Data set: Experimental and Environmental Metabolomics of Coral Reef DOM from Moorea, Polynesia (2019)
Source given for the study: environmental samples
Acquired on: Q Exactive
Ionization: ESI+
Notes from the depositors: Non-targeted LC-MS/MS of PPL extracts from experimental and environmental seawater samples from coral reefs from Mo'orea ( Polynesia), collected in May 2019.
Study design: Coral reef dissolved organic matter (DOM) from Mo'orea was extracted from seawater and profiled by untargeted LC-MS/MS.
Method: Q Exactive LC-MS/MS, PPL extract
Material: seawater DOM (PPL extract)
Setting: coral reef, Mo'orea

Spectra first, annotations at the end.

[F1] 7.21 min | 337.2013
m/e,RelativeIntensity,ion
97.0286,36,C5H5O2+
107.0856,12,C8H11+
133.1014,13,C10H13+
145.1012,12,C11H13+
151.0756,37,C9H11O2+
157.1014,12,C12H13+
171.1172,12,C13H15+
175.1120,14,C12H15O+
189.1275,17,C13H17O+
199.1120,12,
207.1382,17,C13H19O2+
213.1277,12,
217.1227,15,C14H17O2+
231.1381,14,C15H19O2+
235.1332,100,C14H19O3+
259.1332,16,C16H19O3+ (C3H10O2 lost)
273.1488,14,C17H21O3+ (C2H8O2 lost)
287.1642,14,C18H23O3+ (CH6O2 lost)
305.1751,16,C18H25O4+ (CH4O lost)
319.1540,18,
319.1905,15,C19H27O4+ (H2O lost)
337.2013,93,precursor
[F2] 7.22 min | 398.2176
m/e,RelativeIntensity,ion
89.0598,28,C4H9O2+
99.0441,77,C5H7O2+
243.1384,29,
257.1539,32,C17H21O2+
271.1333,29,C17H19O3+
285.1490,43,C18H21O3+
299.1646,30,C19H23O3+ (CH9NO4 lost)
303.1231,37,C17H19O5+ (C3H13NO2 lost)
303.1595,48,C18H23O4+ (C2H9NO3 lost)
317.1384,28,C18H21O5+ (C2H11NO2 lost)
317.1753,53,C19H25O4+ (CH7NO3 lost)
321.1701,32,C18H25O5+ (C2H7NO2 lost)
331.1547,45,C19H23O5+ (CH9NO2 lost)
335.1489,32,C18H23O6+ (C2H9NO lost)
335.1861,37,C19H27O5+ (CH5NO2 lost)
345.1701,65,C20H25O5+ (2 H2O + NH3 lost)
349.1279,35,
349.1655,42,C19H25O6+ (CH7NO lost)
363.1428,46,
363.1809,100,C20H27O6+ (H2O + NH3 lost)
381.1534,47,
381.1920,59,C20H29O7+ (NH3 lost)
[F3] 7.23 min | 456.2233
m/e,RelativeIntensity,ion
99.0443,37,C5H7O2+
131.0706,41,C6H11O3+
255.1391,36,
283.1331,38,
297.1488,38,C19H21O3+
301.1441,43,
315.1596,43,C19H23O4+
325.1434,35,C20H21O4+
329.1387,45,C19H21O5+
343.1544,66,C20H23O5+
347.1491,37,C19H23O6+
361.1655,67,C20H25O6+ (C2H9NO3 lost)
371.1487,40,C21H23O6+ (CH11NO3 lost)
375.1805,50,C21H27O6+ (CH7NO3 lost)
379.1775,42,
389.1599,66,C21H25O7+ (CH9NO2 lost)
393.1930,43,
403.1746,63,C22H27O7+ (2 H2O + NH3 lost)
403.2139,43,
407.1728,65,
421.1850,100,C22H29O8+ (H2O + NH3 lost)
439.2004,43,
[F4] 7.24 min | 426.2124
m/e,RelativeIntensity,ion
107.0857,25,C8H11+
145.1013,26,C11H13+
243.1386,27,C16H19O2+
271.1334,30,
285.1490,41,C18H21O3+
299.1282,25,C18H19O4+
299.1644,25,C19H23O3+
303.1596,26,C18H23O4+
313.1437,46,C19H21O4+
327.1595,25,C20H23O4+ (CH9NO4 lost)
331.1547,56,C19H23O5+ (C2H9NO3 lost)
341.1386,24,C20H21O5+ (CH11NO3 lost)
345.1702,56,C20H25O5+ (CH7NO3 lost)
349.1653,32,C19H25O6+ (C2H7NO2 lost)
359.1496,54,C20H23O6+ (CH9NO2 lost)
363.1809,46,C20H27O6+ (CH5NO2 lost)
373.1643,52,C21H25O6+ (2 H2O + NH3 lost)
373.2027,33,
377.1601,52,C20H25O7+ (CH7NO lost)
391.1755,100,C21H27O7+ (H2O + NH3 lost)
391.2142,25,
409.1868,68,C21H29O8+ (NH3 lost)
[F5] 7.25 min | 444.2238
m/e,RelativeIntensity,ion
101.0599,43,C5H9O2+
109.0650,44,C7H9O+
119.0858,40,C9H11+
229.1225,41,C15H17O2+
271.1332,51,
289.1438,48,
299.1283,61,C18H19O4+
303.1595,42,C18H23O4+
317.1389,67,C18H21O5+
331.1544,69,C19H23O5+
335.1493,52,C18H23O6+
345.1334,43,C19H21O6+ (C2H13NO3 lost)
345.1705,40,C20H25O5+ (CH9NO4 lost)
349.1652,83,C19H25O6+ (C2H9NO3 lost)
359.1491,60,C20H23O6+ (CH11NO3 lost)
363.1437,42,C19H23O7+ (C2H11NO2 lost)
363.1811,44,C20H27O6+ (CH7NO3 lost)
377.1597,94,C20H25O7+ (CH9NO2 lost)
381.1921,43,C20H29O7+ (CH5NO2 lost)
391.1751,69,C21H27O7+ (2 H2O + NH3 lost)
395.1705,76,C20H27O8+ (CH7NO lost)
409.1873,100,C21H29O8+ (H2O + NH3 lost)
[F6] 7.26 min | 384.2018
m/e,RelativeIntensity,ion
215.1074,20,
229.1227,28,
243.1385,31,C16H19O2+
257.1172,20,C16H17O3+
257.1535,24,C17H21O2+
261.1485,24,C16H21O3+
271.1328,40,C17H19O3+
275.1278,20,C16H19O4+
275.1640,20,C17H23O3+
285.1485,26,C18H21O3+ (CH9NO4 lost)
289.1434,51,C17H21O4+ (C2H9NO3 lost)
299.1276,20,C18H19O4+ (CH11NO3 lost)
303.1590,49,C18H23O4+ (CH7NO3 lost)
307.1538,33,C17H23O5+ (C2H7NO2 lost)
317.1382,43,C18H21O5+ (CH9NO2 lost)
321.1696,48,C18H25O5+ (CH5NO2 lost)
331.1535,49,C19H23O5+ (2 H2O + NH3 lost)
331.1906,44,
335.1489,49,C18H23O6+ (CH7NO lost)
349.1642,100,C19H25O6+ (H2O + NH3 lost)
349.2018,41,
367.1751,68,C19H27O7+ (NH3 lost)
[F7] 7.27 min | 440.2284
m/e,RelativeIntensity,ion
285.1489,26,
299.1284,26,
299.1646,35,C19H23O3+
313.1436,31,C19H21O4+
313.1803,39,C20H25O3+
327.1596,48,C20H23O4+
331.1541,26,C19H23O5+
341.1752,34,C21H25O4+ (CH9NO4 lost)
345.1331,28,C19H21O6+ (C3H13NO2 lost)
345.1705,51,C20H25O5+ (C2H9NO3 lost)
355.1546,31,C21H23O5+ (CH11NO3 lost)
359.1858,61,C21H27O5+ (CH7NO3 lost)
373.1652,47,C21H25O6+ (CH9NO2 lost)
377.1590,33,C20H25O7+ (C2H9NO lost)
377.1972,33,C21H29O6+ (CH5NO2 lost)
387.1805,62,C22H27O6+ (2 H2O + NH3 lost)
391.1378,26,
391.1763,45,C21H27O7+ (CH7NO lost)
405.1522,36,
405.1915,100,C22H29O7+ (H2O + NH3 lost)
423.1613,29,
423.2107,45,
[F8] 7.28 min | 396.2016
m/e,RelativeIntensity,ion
96.0809,19,
119.0857,18,C9H11+
241.1230,22,
255.1387,25,C17H19O2+
269.1540,19,C18H21O2+
273.1487,20,C17H21O3+
283.1332,26,C18H19O3+
287.1284,18,C17H19O4+
287.1644,24,C18H23O3+
297.1489,21,C19H21O3+ (CH9NO4 lost)
301.1439,40,C18H21O4+ (C2H9NO3 lost)
315.1595,47,C19H23O4+ (CH7NO3 lost)
319.1546,33,C18H23O5+ (C2H7NO2 lost)
329.1387,30,C19H21O5+ (CH9NO2 lost)
333.1701,48,C19H25O5+ (CH5NO2 lost)
343.1543,42,C20H23O5+ (2 H2O + NH3 lost)
343.1913,29,
347.1495,33,C19H23O6+ (CH7NO lost)
361.1650,100,C20H25O6+ (H2O + NH3 lost)
361.2025,33,
379.1757,89,C20H27O7+ (NH3 lost)
396.2047,24,precursor
[F9] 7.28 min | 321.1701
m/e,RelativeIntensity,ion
105.0700,56,C8H9+
107.0857,45,C8H11+
119.0857,53,C9H11+
131.0857,46,C10H11+
145.1013,44,C11H13+
157.1014,52,C12H13+
159.1171,41,C12H15+
171.1170,41,C13H15+
183.1170,43,C14H15+
197.1326,65,C15H17+
201.1274,43,C14H17O+
215.1434,60,C15H19O+
225.1278,59,C16H17O+ (C2H8O4 lost)
229.1227,51,C15H17O2+ (C3H8O3 lost)
243.1380,86,C16H19O2+ (C2H6O3 lost)
257.1535,55,C17H21O2+ (CH2O2 + H2O lost)
261.1487,51,C16H21O3+ (C2H4O2 lost)
271.1329,45,C17H19O3+ (CH6O2 lost)
275.1642,55,C17H23O3+ (CH2O2 lost)
285.1485,45,C18H21O3+ (2 H2O lost)
303.1590,86,C18H23O4+ (H2O lost)
321.1699,100,precursor
[F10] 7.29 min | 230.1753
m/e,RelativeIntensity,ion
85.0650,4,C5H9O+
88.1123,16,C5H14N+
111.0443,5,C6H7O2+
115.0756,3,
129.0548,3,
130.1228,3,
167.1436,2,
170.1542,72,C10H20NO+ (C2H4O2 lost)
177.1277,3,
195.1383,9,C12H19O2+ (H2O + NH3 lost)
198.1491,100,C11H20NO2+ (CH4O lost)
213.1127,4,
213.1489,3,
[F11] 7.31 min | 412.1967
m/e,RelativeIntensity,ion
243.1383,35,C16H19O2+
257.1176,37,
271.1333,41,C17H19O3+
285.1490,35,C18H21O3+
289.1440,36,C17H21O4+
299.1284,44,C18H19O4+
299.1646,47,C19H23O3+
303.1598,40,C18H23O4+
317.1388,71,C18H21O5+ (C2H9NO3 lost)
317.1756,38,C19H25O4+ (CH5NO4 lost)
331.1546,60,C19H23O5+ (CH7NO3 lost)
331.1913,45,
335.1495,50,C18H23O6+ (C2H7NO2 lost)
345.1335,57,C19H21O6+ (CH9NO2 lost)
345.1711,43,
349.1652,57,C19H25O6+ (CH5NO2 lost)
359.1486,41,C20H23O6+ (2 H2O + NH3 lost)
359.1864,66,
363.1441,76,C19H23O7+ (CH7NO lost)
377.1594,100,C20H25O7+ (H2O + NH3 lost)
377.1975,75,
395.1705,86,C20H27O8+ (NH3 lost)
[F12] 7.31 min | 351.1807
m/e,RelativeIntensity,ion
95.0856,23,C7H11+
101.0599,100,C5H9O2+
107.0857,25,C8H11+
119.0856,26,C9H11+
133.1012,26,C10H13+
145.1013,24,C11H13+
157.1014,24,C12H13+
159.1171,24,C12H15+
171.1170,26,C13H15+
213.1276,26,C15H17O+
227.1431,22,C16H19O+
231.1382,24,C15H19O2+
245.1541,22,C16H21O2+
255.1383,23,C17H19O2+ (C2H8O4 lost)
259.1335,23,C16H19O3+ (C3H8O3 lost)
273.1490,31,C17H21O3+ (C2H6O3 lost)
287.1644,36,C18H23O3+ (CH2O2 + H2O lost)
315.1594,31,C19H23O4+ (2 H2O lost)
315.1960,23,
333.1700,41,C19H25O5+ (H2O lost)
333.2070,22,
351.1806,41,precursor
[F13] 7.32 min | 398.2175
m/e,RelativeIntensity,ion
99.0442,45,C5H7O2+
229.1228,26,
243.1385,31,
257.1540,30,C17H21O2+
271.1333,30,C17H19O3+
285.1490,43,C18H21O3+
299.1646,27,C19H23O3+ (CH9NO4 lost)
303.1232,34,C17H19O5+ (C3H13NO2 lost)
303.1596,53,C18H23O4+ (C2H9NO3 lost)
313.1436,26,C19H21O4+ (CH11NO3 lost)
317.1753,52,C19H25O4+ (CH7NO3 lost)
321.1703,31,C18H25O5+ (C2H7NO2 lost)
331.1546,44,C19H23O5+ (CH9NO2 lost)
335.1490,28,C18H23O6+ (C2H9NO lost)
335.1860,36,C19H27O5+ (CH5NO2 lost)
345.1704,58,C20H25O5+ (2 H2O + NH3 lost)
349.1280,36,
349.1656,42,C19H25O6+ (CH7NO lost)
363.1431,44,
363.1810,100,C20H27O6+ (H2O + NH3 lost)
381.1534,43,
381.1920,59,C20H29O7+ (NH3 lost)
[F14] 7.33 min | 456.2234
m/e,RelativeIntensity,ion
99.0442,48,C5H7O2+
107.0856,40,C8H11+
131.0704,59,C6H11O3+
198.1492,66,C11H20NO2+
210.1494,69,C12H20NO2+
283.1335,41,
301.1441,50,
315.1598,42,C19H23O4+
329.1389,50,C19H21O5+
343.1547,59,C20H23O5+
347.1493,40,C19H23O6+
361.1654,71,C20H25O6+ (C2H9NO3 lost)
371.1490,44,C21H23O6+ (CH11NO3 lost)
375.1811,48,C21H27O6+ (CH7NO3 lost)
379.1763,41,C20H27O7+ (C2H7NO2 lost)
389.1597,65,C21H25O7+ (CH9NO2 lost)
393.1945,41,
403.1745,55,C22H27O7+ (2 H2O + NH3 lost)
403.2139,44,
407.1710,73,C21H27O8+ (CH7NO lost)
421.1858,100,C22H29O8+ (H2O + NH3 lost)
439.1989,45,
[F15] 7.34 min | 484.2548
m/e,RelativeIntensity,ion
89.0599,100,C4H9O2+
95.0857,47,C7H11+
99.0443,61,C5H7O2+
107.0856,54,C8H11+
109.0650,50,C7H9O+
121.1014,48,C9H13+
123.0806,47,C8H11O+
133.0861,73,C6H13O3+
135.0806,47,C9H11O+
137.0599,50,C8H9O2+
145.1014,71,C11H13+
151.0757,53,C9H11O2+
163.1120,51,C11H15O+
191.1069,63,C12H15O2+
371.1495,49,C21H23O6+
371.1879,49,
389.1608,58,C21H25O7+ (C3H13NO2 lost)
417.1552,48,
431.2119,54,
435.1566,53,
449.1695,69,
449.2333,49,
[F16] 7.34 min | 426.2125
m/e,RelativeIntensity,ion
229.1228,22,C15H17O2+
243.1381,23,C16H19O2+
271.1335,34,
285.1490,38,C18H21O3+
299.1283,27,C18H19O4+
303.1597,23,C18H23O4+
313.1438,38,C19H21O4+
313.1805,23,C20H25O3+
317.1387,24,C18H21O5+
327.1596,26,C20H23O4+ (CH9NO4 lost)
331.1546,52,C19H23O5+ (C2H9NO3 lost)
341.1389,26,C20H21O5+ (CH11NO3 lost)
345.1703,49,C20H25O5+ (CH7NO3 lost)
349.1654,26,C19H25O6+ (C2H7NO2 lost)
359.1494,48,C20H23O6+ (CH9NO2 lost)
363.1811,43,C20H27O6+ (CH5NO2 lost)
373.1645,43,C21H25O6+ (2 H2O + NH3 lost)
373.2028,28,
377.1603,56,C20H25O7+ (CH7NO lost)
391.1756,100,C21H27O7+ (H2O + NH3 lost)
391.2142,31,
409.1865,56,C21H29O8+ (NH3 lost)
[F17] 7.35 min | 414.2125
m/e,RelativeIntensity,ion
241.1232,33,
245.1177,28,
255.1386,30,C17H19O2+
259.1334,39,
269.1177,28,C17H17O3+
273.1491,48,C17H21O3+
283.1334,26,C18H19O3+
287.1282,43,C17H19O4+
287.1643,28,C18H23O3+
301.1438,61,C18H21O4+
305.1389,34,C17H21O5+
315.1595,27,C19H23O4+ (CH9NO4 lost)
319.1545,71,C18H23O5+ (C2H9NO3 lost)
329.1386,37,C19H21O5+ (CH11NO3 lost)
333.1703,55,C19H25O5+ (CH7NO3 lost)
337.1652,31,C18H25O6+ (C2H7NO2 lost)
347.1494,72,C19H23O6+ (CH9NO2 lost)
351.1810,42,C19H27O6+ (CH5NO2 lost)
361.1651,58,C20H25O6+ (2 H2O + NH3 lost)
365.1599,66,C19H25O7+ (CH7NO lost)
379.1755,100,C20H27O7+ (H2O + NH3 lost)
397.1884,48,
[F18] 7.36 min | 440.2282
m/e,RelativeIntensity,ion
97.0649,29,C6H9O+
107.0857,28,C8H11+
115.0756,80,C6H11O2+
117.0912,52,C6H13O2+
119.0857,25,C9H11+
285.1494,31,
299.1648,31,C19H23O3+
313.1441,27,C19H21O4+
327.1600,45,C20H23O4+
341.1760,29,C21H25O4+ (CH9NO4 lost)
345.1339,26,C19H21O6+ (C3H13NO2 lost)
345.1709,47,C20H25O5+ (C2H9NO3 lost)
355.1551,27,C21H23O5+ (CH11NO3 lost)
359.1868,55,C21H27O5+ (CH7NO3 lost)
373.1659,44,C21H25O6+ (CH9NO2 lost)
377.1971,36,C21H29O6+ (CH5NO2 lost)
387.1808,60,C22H27O6+ (2 H2O + NH3 lost)
391.1382,27,
391.1771,41,
405.1523,27,
405.1920,100,C22H29O7+ (H2O + NH3 lost)
423.2096,48,
[F19] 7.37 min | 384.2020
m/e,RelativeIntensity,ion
133.1013,22,C10H13+
173.0961,22,C12H13O+
215.1072,21,
229.1227,35,
243.1383,34,C16H19O2+
257.1177,24,C16H17O3+
257.1541,22,C17H21O2+
261.1491,25,C16H21O3+
271.1334,41,C17H19O3+
275.1283,29,C16H19O4+
285.1491,23,C18H21O3+ (CH9NO4 lost)
289.1440,50,C17H21O4+ (C2H9NO3 lost)
303.1596,51,C18H23O4+ (CH7NO3 lost)
307.1545,36,C17H23O5+ (C2H7NO2 lost)
317.1388,48,C18H21O5+ (CH9NO2 lost)
321.1702,51,C18H25O5+ (CH5NO2 lost)
331.1543,47,C19H23O5+ (2 H2O + NH3 lost)
331.1912,43,
335.1496,56,C18H23O6+ (CH7NO lost)
349.1649,100,C19H25O6+ (H2O + NH3 lost)
349.2021,47,
367.1759,75,C19H27O7+ (NH3 lost)
[F20] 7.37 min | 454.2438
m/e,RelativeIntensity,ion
95.0493,45,C6H7O+
119.0858,48,C9H11+
299.1283,44,
313.1439,50,
341.1384,45,C20H21O5+
341.1756,66,C21H25O4+
355.1910,54,C22H27O4+ (CH9NO4 lost)
359.1490,67,C20H23O6+ (C3H13NO2 lost)
359.1867,56,C21H27O5+ (C2H9NO3 lost)
373.1641,51,C21H25O6+ (C2H11NO2 lost)
373.2025,69,C22H29O5+ (CH7NO3 lost)
377.1598,46,C20H25O7+ (C3H11NO lost)
387.1428,44,
387.1816,64,C22H27O6+ (CH9NO2 lost)
391.1754,51,C21H27O7+ (C2H9NO lost)
401.1576,44,
401.1970,80,C23H29O6+ (2 H2O + NH3 lost)
405.1542,62,
419.1680,84,
419.2078,100,C23H31O7+ (H2O + NH3 lost)
437.1705,66,
437.2222,44,
[F21] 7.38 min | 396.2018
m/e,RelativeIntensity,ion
171.1171,20,C13H15+
241.1229,24,
255.1386,30,C17H19O2+
269.1542,19,C18H21O2+
273.1490,21,C17H21O3+
283.1336,31,C18H19O3+
287.1645,23,C18H23O3+
297.1489,25,C19H21O3+ (CH9NO4 lost)
301.1440,46,C18H21O4+ (C2H9NO3 lost)
315.1595,53,C19H23O4+ (CH7NO3 lost)
315.1962,24,
319.1546,36,C18H23O5+ (C2H7NO2 lost)
329.1389,33,C19H21O5+ (CH9NO2 lost)
333.1703,56,C19H25O5+ (CH5NO2 lost)
343.1543,45,C20H23O5+ (2 H2O + NH3 lost)
343.1914,31,
347.1496,42,C19H23O6+ (CH7NO lost)
361.1653,100,C20H25O6+ (H2O + NH3 lost)
361.2025,45,
379.1757,94,C20H27O7+ (NH3 lost)
379.2141,19,
396.2050,23,precursor
[F22] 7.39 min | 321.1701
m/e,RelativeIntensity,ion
95.0857,35,C7H11+
105.0700,35,C8H9+
107.0857,55,C8H11+
119.0857,41,C9H11+
145.1014,45,C11H13+
157.1013,42,C12H13+
159.1170,40,C12H15+
171.1169,39,C13H15+
173.0965,36,C12H13O+
187.1120,35,C13H15O+
197.1327,44,C15H17+
201.1274,37,C14H17O+
215.1433,41,C15H19O+
225.1281,38,C16H17O+ (C2H8O4 lost)
229.1227,41,C15H17O2+ (C3H8O3 lost)
243.1379,64,C16H19O2+ (C2H6O3 lost)
257.1534,44,C17H21O2+ (CH2O2 + H2O lost)
261.1484,51,C16H21O3+ (C2H4O2 lost)
275.1641,42,C17H23O3+ (CH2O2 lost)
285.1484,46,C18H21O3+ (2 H2O lost)
303.1590,76,C18H23O4+ (H2O lost)
321.1699,100,precursor
[F23] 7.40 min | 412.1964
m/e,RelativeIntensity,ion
101.0599,70,C5H9O2+
257.1177,35,
271.1332,46,C17H19O3+
285.1490,37,C18H21O3+
289.1439,37,C17H21O4+
299.1284,47,C18H19O4+
299.1646,50,C19H23O3+
317.1386,66,C18H21O5+ (C2H9NO3 lost)
317.1755,43,C19H25O4+ (CH5NO4 lost)
327.1598,39,
331.1543,48,C19H23O5+ (CH7NO3 lost)
331.1912,52,
335.1494,39,C18H23O6+ (C2H7NO2 lost)
345.1332,55,C19H21O6+ (CH9NO2 lost)
345.1707,50,
349.1649,57,C19H25O6+ (CH5NO2 lost)
359.1486,42,C20H23O6+ (2 H2O + NH3 lost)
359.1862,62,
363.1441,71,C19H23O7+ (CH7NO lost)
377.1591,100,C20H25O7+ (H2O + NH3 lost)
377.1972,94,
395.1702,89,C20H27O8+ (NH3 lost)
[F24] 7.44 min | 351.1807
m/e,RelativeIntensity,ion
107.0856,70,C8H11+
109.0650,61,C7H9O+
119.0857,61,C9H11+
121.1012,56,C9H13+
133.1014,59,C10H13+
135.0806,54,C9H11O+
145.1013,62,C11H13+
157.1014,69,C12H13+
159.1171,60,C12H15+
171.1169,59,C13H15+
185.1327,58,C14H17+
199.1120,56,C14H15O+
213.1277,67,C15H17O+
255.1384,60,C17H19O2+ (C2H8O4 lost)
273.1490,79,C17H21O3+ (C2H6O3 lost)
287.1644,73,C18H23O3+ (CH2O2 + H2O lost)
305.1753,55,C18H25O4+ (CH2O2 lost)
315.1592,72,C19H23O4+ (2 H2O lost)
315.1959,54,
333.1699,100,C19H25O5+ (H2O lost)
333.2068,59,
351.1804,93,precursor
[F25] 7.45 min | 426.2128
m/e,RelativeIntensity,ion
229.1225,23,C15H17O2+
243.1386,23,C16H19O2+
253.1232,23,
271.1333,26,
285.1489,35,C18H21O3+
299.1282,27,C18H19O4+
303.1596,24,C18H23O4+
313.1437,45,C19H21O4+
317.1387,23,C18H21O5+
317.1755,23,C19H25O4+
327.1595,24,C20H23O4+ (CH9NO4 lost)
331.1544,57,C19H23O5+ (C2H9NO3 lost)
345.1702,48,C20H25O5+ (CH7NO3 lost)
349.1653,33,C19H25O6+ (C2H7NO2 lost)
359.1492,49,C20H23O6+ (CH9NO2 lost)
363.1808,44,C20H27O6+ (CH5NO2 lost)
373.1642,40,C21H25O6+ (2 H2O + NH3 lost)
373.2027,31,
377.1599,55,C20H25O7+ (CH7NO lost)
391.1754,100,C21H27O7+ (H2O + NH3 lost)
391.2141,25,
409.1873,60,C21H29O8+ (NH3 lost)

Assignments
F1 (337.2013): The ion is C19H29O5+. Estimated probability 0.99.
F2 (398.2176): Ion C20H32NO7+, likely [M+NH4]+ of C20H28O7; structure open.
F3 (456.2233): Ion C22H34NO9+, likely [M+NH4]+ of C22H30O9; structure open.
F4 (426.2124): Ion C21H32NO8+, likely [M+NH4]+ of C21H28O8; structure open. Estimated probability 0.98.
F5 (444.2238): Ion C21H34NO9+, likely [M+NH4]+ of C21H30O9; structure open. Estimated probability 0.93.
F6 (384.2018): Ion C19H30NO7+, likely [M+NH4]+ of C19H26O7; structure open. Estimated probability 0.96.
F7 (440.2284): Ion C22H34NO8+, likely [M+NH4]+ of C22H30O8; structure open. Estimated probability 0.97.
F8 (396.2016): Ion C20H30NO7+, likely [M+NH4]+ of C20H26O7; structure open. Estimated probability 0.96.
F9 (321.1701): The ion is C18H25O5+.
F10 (230.1753): The ion is C12H24NO3+. Likely class: Fatty Acyls.
F11 (412.1967): Ion C20H30NO8+, likely [M+NH4]+ of C20H26O8; structure open.
F12 (351.1807): The ion is C19H27O6+. Estimated probability 1.00.
F13 (398.2175): Ion C20H32NO7+, likely [M+NH4]+ of C20H28O7; structure open. Estimated probability 0.97.
F14 (456.2234): The ion is C22H34NO9+. Estimated probability 1.00.
F15 (484.2548): The ion is C24H38NO9+.
F16 (426.2125): Ion C21H32NO8+, likely [M+NH4]+ of C21H28O8; structure open.
F17 (414.2125): Ion C20H32NO8+, likely [M+NH4]+ of C20H28O8; structure open. Estimated probability 0.95.
F18 (440.2282): Ion C22H34NO8+, likely [M+NH4]+ of C22H30O8; structure open.
F19 (384.2020): Ion C19H30NO7+, likely [M+NH4]+ of C19H26O7; structure open.
F20 (454.2438): Ion C23H36NO8+, likely [M+NH4]+ of C23H32O8; structure open.
F21 (396.2018): Ion C20H30NO7+, likely [M+NH4]+ of C20H26O7; structure open. Estimated probability 0.98.
F22 (321.1701): The ion is C18H25O5+. Estimated probability 1.00.
F23 (412.1964): Ion C20H30NO8+, likely [M+NH4]+ of C20H26O8; structure open. Estimated probability 0.99.
F24 (351.1807): The ion is C19H27O6+. Estimated probability 1.00.
F25 (426.2128): Ion C21H32NO8+, likely [M+NH4]+ of C21H28O8; structure open.
